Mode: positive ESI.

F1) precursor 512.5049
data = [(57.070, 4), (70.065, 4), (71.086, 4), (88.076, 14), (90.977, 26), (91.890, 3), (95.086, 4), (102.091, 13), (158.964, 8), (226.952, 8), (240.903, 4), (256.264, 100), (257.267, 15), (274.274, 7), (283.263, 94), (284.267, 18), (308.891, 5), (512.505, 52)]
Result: Ion formula C32H66NO3+; adduct and structure open. RT 499 s.
Fragment ions: m/z 512.505 precursor | m/z 283.263 C18H35O2+ | m/z 274.274 C16H36NO2+ | m/z 256.264 C16H34NO+ | m/z 102.091 C5H12NO+ | m/z 88.076 C4H10NO+ | m/z 57.070 C4H9+

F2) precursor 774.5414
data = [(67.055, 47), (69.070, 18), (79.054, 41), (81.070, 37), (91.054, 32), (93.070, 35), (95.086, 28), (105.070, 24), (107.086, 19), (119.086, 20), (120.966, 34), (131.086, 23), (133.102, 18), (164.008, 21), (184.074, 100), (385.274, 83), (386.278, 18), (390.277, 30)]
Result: Ion formula C45H77NO7P+; adduct and structure open. RT 492 s.
Fragment ions: m/z 390.277 C20H41NO4P+ | m/z 385.274 C25H37O3+ | m/z 184.074 C5H15NO4P+ | m/z 133.102 C10H13+ | m/z 131.086 C10H11+ | m/z 119.086 C9H11+ | m/z 107.086 C8H11+ | m/z 105.070 C8H9+ | m/z 95.086 C7H11+ | m/z 93.070 C7H9+ | m/z 91.054 C7H7+ | m/z 81.070 C6H9+ | m/z 79.054 C6H7+ | m/z 69.070 C5H9+ | m/z 67.055 C5H7+

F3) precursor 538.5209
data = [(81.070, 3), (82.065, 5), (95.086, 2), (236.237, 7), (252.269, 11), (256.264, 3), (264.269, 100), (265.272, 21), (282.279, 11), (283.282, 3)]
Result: ceramide; Cer 18:1;O2/16:0; C34H67NO3; [M+H]+. RT 489 s.
Fragment ions: m/z 282.279 C18H36NO+ | m/z 264.269 C18H34N+ | m/z 252.269 C17H34N+ | m/z 236.237 C16H30N+ | m/z 82.065 C5H8N+

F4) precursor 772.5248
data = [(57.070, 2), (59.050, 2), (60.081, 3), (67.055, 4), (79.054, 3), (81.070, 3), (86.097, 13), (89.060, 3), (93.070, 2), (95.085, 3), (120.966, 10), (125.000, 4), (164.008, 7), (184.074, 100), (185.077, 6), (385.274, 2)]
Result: Unassigned. RT 437 s.

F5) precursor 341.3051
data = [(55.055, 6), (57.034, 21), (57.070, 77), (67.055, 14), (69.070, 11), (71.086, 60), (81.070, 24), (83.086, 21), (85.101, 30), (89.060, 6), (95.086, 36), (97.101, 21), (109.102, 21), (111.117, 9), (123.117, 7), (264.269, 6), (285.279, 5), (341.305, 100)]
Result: Ion formula C21H41O3+; adduct and structure open. Class: Glycerolipids. RT 417 s.
Fragment ions: m/z 341.305 precursor | m/z 285.279 C18H37O2+ (C3H4O lost) | m/z 123.117 C9H15+ | m/z 111.117 C8H15+ | m/z 109.102 C8H13+ | m/z 97.101 C7H13+ | m/z 95.086 C7H11+ | m/z 85.101 C6H13+ | m/z 83.086 C6H11+ | m/z 81.070 C6H9+ | m/z 71.086 C5H11+ | m/z 69.070 C5H9+ | m/z 67.055 C5H7+ | m/z 57.070 C4H9+ | m/z 57.034 C3H5O+ | m/z 55.055 C4H7+

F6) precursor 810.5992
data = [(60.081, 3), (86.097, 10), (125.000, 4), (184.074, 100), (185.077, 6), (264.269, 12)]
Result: Level 3: PC 38:4 | C46H84NO8P | [M+H]+. RT 476 s.
Fragment ions: m/z 264.269 C18H34N+ | m/z 184.074 C5H15NO4P+ | m/z 125.000 C2H6O4P+ | m/z 86.097 C5H12N+

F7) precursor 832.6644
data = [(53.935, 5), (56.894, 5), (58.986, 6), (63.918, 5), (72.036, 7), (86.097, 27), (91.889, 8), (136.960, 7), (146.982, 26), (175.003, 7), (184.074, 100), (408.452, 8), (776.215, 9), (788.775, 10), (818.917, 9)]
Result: No confident match or formula. RT 472 s.

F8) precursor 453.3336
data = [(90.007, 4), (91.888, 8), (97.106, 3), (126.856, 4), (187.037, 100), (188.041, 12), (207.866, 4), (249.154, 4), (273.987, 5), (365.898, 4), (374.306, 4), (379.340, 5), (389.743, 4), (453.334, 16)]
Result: Ion formula C28H46NaO3+; adduct and structure open. This ion alone may not settle the call. RT 481 s.
Fragment ions: m/z 453.334 precursor | m/z 187.037 C9H8NaO3+

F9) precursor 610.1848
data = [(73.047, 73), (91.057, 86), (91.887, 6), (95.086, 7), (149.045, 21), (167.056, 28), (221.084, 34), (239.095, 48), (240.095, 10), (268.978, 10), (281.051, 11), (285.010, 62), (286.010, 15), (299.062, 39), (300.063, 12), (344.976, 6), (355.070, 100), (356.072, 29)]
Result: Unassigned. RT 477 s.

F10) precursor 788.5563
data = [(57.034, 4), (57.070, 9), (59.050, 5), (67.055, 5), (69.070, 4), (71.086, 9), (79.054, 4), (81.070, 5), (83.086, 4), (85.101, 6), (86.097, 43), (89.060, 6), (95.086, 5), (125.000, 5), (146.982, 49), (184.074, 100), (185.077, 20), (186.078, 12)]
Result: Ion formula C44H80NNaO7P+; adduct and structure open. Class: Glycerophospholipids. RT 407 s.
Fragment ions: m/z 146.982 C2H5NaO4P+ | m/z 95.086 C7H11+ | m/z 86.097 C5H12N+ | m/z 85.101 C6H13+ | m/z 81.070 C6H9+ | m/z 71.086 C5H11+ | m/z 67.055 C5H7+ | m/z 59.050 C3H7O+ | m/z 57.070 C4H9+

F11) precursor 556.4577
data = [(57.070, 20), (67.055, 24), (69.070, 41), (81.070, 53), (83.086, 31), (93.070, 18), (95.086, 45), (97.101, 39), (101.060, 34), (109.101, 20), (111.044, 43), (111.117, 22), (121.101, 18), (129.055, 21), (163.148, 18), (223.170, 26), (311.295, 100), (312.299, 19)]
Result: Best ion formula, uncertain: C32H62NO6+. RT 413 s.
Fragment ions: m/z 311.295 C20H39O2+ | m/z 223.170 C14H23O2+ | m/z 163.148 C12H19+ | m/z 129.055 C6H9O3+ | m/z 121.101 C9H13+ | m/z 111.117 C8H15+ | m/z 111.044 C6H7O2+ | m/z 109.101 C8H13+ | m/z 101.060 C5H9O2+ | m/z 97.101 C7H13+ | m/z 95.086 C7H11+ | m/z 93.070 C7H9+ | m/z 83.086 C6H11+ | m/z 81.070 C6H9+ | m/z 69.070 C5H9+ | m/z 67.055 C5H7+ | m/z 57.070 C4H9+

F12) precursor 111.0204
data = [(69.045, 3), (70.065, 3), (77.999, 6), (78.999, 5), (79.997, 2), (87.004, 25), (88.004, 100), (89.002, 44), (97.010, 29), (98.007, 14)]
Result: Unassigned. RT 400 s.

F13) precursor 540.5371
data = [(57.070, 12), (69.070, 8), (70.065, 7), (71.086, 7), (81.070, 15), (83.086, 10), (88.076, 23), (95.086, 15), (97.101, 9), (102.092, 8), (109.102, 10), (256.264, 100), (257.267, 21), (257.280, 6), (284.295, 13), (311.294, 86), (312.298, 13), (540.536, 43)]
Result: Ion formula C34H70NO3+; adduct and structure open. RT 445 s.
Fragment ions: m/z 540.536 precursor | m/z 311.294 C20H39O2+ | m/z 284.295 C18H38NO+ | m/z 256.264 C16H34NO+ | m/z 109.102 C8H13+ | m/z 102.092 C5H12NO+ | m/z 97.101 C7H13+ | m/z 95.086 C7H11+ | m/z 88.076 C4H10NO+ | m/z 83.086 C6H11+ | m/z 81.070 C6H9+ | m/z 71.086 C5H11+ | m/z 70.065 C4H8N+ | m/z 69.070 C5H9+ | m/z 57.070 C4H9+
Structure candidates for C34H69NO3 [M+H]+, most likely first: 2-[dodecyl(2-hydroxyethyl)amino]ethyl octadecanoate, CCCCCCCCCCCCCCCCCC(=O)OCCN(CCO)CCCCCCCCCCCC 14% | something else 86%

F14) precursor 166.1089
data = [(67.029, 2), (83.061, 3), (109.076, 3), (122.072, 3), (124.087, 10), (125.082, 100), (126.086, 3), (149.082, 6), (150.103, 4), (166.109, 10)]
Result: Ion formula C7H12N5+; adduct and structure open. RT 485 s.
Fragment ions: m/z 166.109 precursor | m/z 149.082 C7H9N4+ (NH3 lost) | m/z 125.082 C5H9N4+ (C2H3N lost) | m/z 124.087 C6H10N3+ (CH2N2 lost)

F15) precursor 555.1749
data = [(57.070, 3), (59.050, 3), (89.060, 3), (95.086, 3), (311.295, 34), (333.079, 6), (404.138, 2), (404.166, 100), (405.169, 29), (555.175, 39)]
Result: No annotation. RT 403 s.

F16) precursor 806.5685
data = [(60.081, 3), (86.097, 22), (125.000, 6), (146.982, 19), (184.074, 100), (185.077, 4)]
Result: [M+H]+ of PC 38:6, C46H80NO8P. RT 396 s.
Fragment ions: m/z 184.074 C5H15NO4P+ | m/z 125.000 C2H6O4P+ | m/z 86.097 C5H12N+

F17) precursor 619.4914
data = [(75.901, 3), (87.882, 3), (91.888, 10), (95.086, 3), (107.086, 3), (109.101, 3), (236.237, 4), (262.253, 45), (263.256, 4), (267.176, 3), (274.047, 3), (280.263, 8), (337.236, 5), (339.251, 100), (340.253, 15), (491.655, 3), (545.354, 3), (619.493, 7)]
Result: No annotation. RT 462 s.

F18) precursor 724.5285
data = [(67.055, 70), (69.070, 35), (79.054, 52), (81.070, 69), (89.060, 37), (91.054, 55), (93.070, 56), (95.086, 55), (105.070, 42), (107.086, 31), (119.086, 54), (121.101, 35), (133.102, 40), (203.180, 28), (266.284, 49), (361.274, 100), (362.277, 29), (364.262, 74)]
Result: Ion formula C41H75NO7P+; adduct and structure open. Class: Glycerophospholipids. RT 403 s.
Fragment ions: m/z 364.262 C18H39NO4P+ | m/z 361.274 C23H37O3+ | m/z 266.284 C18H36N+ | m/z 203.180 C15H23+ | m/z 133.102 C10H13+ | m/z 121.101 C9H13+ | m/z 119.086 C9H11+ | m/z 107.086 C8H11+ | m/z 105.070 C8H9+ | m/z 95.086 C7H11+ | m/z 93.070 C7H9+ | m/z 91.054 C7H7+ | m/z 81.070 C6H9+ | m/z 79.054 C6H7+ | m/z 69.070 C5H9+ | m/z 67.055 C5H7+

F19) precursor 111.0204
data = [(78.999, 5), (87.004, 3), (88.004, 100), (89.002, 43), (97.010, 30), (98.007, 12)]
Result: No annotation. RT 496 s.

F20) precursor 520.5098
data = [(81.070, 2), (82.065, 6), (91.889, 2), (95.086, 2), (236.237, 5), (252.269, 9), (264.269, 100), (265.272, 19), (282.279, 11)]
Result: ceramide; Cer 18:1;O2/16:0; C34H67NO3; [M+H-H2O]+. RT 485 s.
Fragment ions: m/z 282.279 C18H36NO+ | m/z 264.269 C18H34N+ | m/z 252.269 C17H34N+ | m/z 236.237 C16H30N+ | m/z 82.065 C5H8N+

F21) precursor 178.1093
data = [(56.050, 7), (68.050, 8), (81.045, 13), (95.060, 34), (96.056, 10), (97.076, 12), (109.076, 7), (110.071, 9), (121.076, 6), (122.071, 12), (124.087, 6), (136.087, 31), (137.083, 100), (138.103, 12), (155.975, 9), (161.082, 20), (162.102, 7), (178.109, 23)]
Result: Ion formula C8H12N5+; adduct and structure open. RT 475 s.
Fragment ions: m/z 178.109 precursor | m/z 161.082 C8H9N4+ (NH3 lost) | m/z 138.103 C7H12N3+ (CN2 lost) | m/z 137.083 C6H9N4+ (C2H3N lost) | m/z 136.087 C7H10N3+ (CH2N2 lost) | m/z 124.087 C6H10N3+ (C2H2N2 lost) | m/z 122.071 C6H8N3+ (C2H4N2 lost) | m/z 121.076 C7H9N2+ (CH3N3 lost) | m/z 110.071 C5H8N3+ (C3H4N2 lost) | m/z 109.076 C6H9N2+ (C2H3N3 lost) | m/z 97.076 C5H9N2+ (C3H3N3 lost) | m/z 96.056 C4H6N3+ (C4H6N2 lost) | m/z 95.060 C5H7N2+ (C3H5N3 lost) | m/z 81.045 C4H5N2+ (C4H7N3 lost) | m/z 68.050 C4H6N+ | m/z 56.050 C3H6N+

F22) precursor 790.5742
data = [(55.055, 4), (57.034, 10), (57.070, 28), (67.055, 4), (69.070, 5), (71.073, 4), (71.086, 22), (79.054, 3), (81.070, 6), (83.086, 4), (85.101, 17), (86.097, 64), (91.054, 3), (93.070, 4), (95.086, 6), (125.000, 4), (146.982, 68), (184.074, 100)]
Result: Ion formula C44H82NNaO7P+; adduct and structure open. RT 418 s.
Fragment ions: m/z 146.982 C2H5NaO4P+ | m/z 95.086 C7H11+ | m/z 93.070 C7H9+ | m/z 86.097 C5H12N+ | m/z 85.101 C6H13+ | m/z 83.086 C6H11+ | m/z 81.070 C6H9+ | m/z 71.086 C5H11+ | m/z 69.070 C5H9+ | m/z 67.055 C5H7+ | m/z 57.070 C4H9+ | m/z 57.034 C3H5O+

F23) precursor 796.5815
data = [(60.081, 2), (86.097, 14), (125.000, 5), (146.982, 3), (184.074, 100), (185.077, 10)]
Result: No confident match or formula. RT 400 s.

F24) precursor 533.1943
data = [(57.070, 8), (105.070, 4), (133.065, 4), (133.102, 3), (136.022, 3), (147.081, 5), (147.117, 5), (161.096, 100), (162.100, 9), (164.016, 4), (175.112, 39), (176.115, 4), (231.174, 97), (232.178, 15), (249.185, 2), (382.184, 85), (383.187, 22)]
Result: No confident match or formula. RT 403 s.

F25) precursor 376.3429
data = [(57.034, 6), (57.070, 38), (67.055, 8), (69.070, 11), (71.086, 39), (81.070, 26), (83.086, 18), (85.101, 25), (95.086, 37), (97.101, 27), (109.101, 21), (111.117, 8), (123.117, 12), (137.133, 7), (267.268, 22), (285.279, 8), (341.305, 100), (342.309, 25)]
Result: [M+NH4]+ of C21H42O4. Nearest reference: MG 18:0; the fit is partial. RT 421 s.
Fragment ions: m/z 341.305 C21H41O3+ (H2O + NH3 lost) | m/z 285.279 C18H37O2+ (C3H9NO2 lost) | m/z 267.268 C18H35O+ | m/z 137.133 C10H17+ | m/z 123.117 C9H15+ | m/z 111.117 C8H15+ | m/z 109.101 C8H13+ | m/z 97.101 C7H13+ | m/z 95.086 C7H11+ | m/z 85.101 C6H13+ | m/z 83.086 C6H11+ | m/z 81.070 C6H9+ | m/z 71.086 C5H11+

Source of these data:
Source: Homo sapiens
Mass spectrometer: Q Exactive
Study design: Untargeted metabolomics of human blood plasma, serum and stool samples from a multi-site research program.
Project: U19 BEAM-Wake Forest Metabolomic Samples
Keywords: Serum, Plasma, Fecal
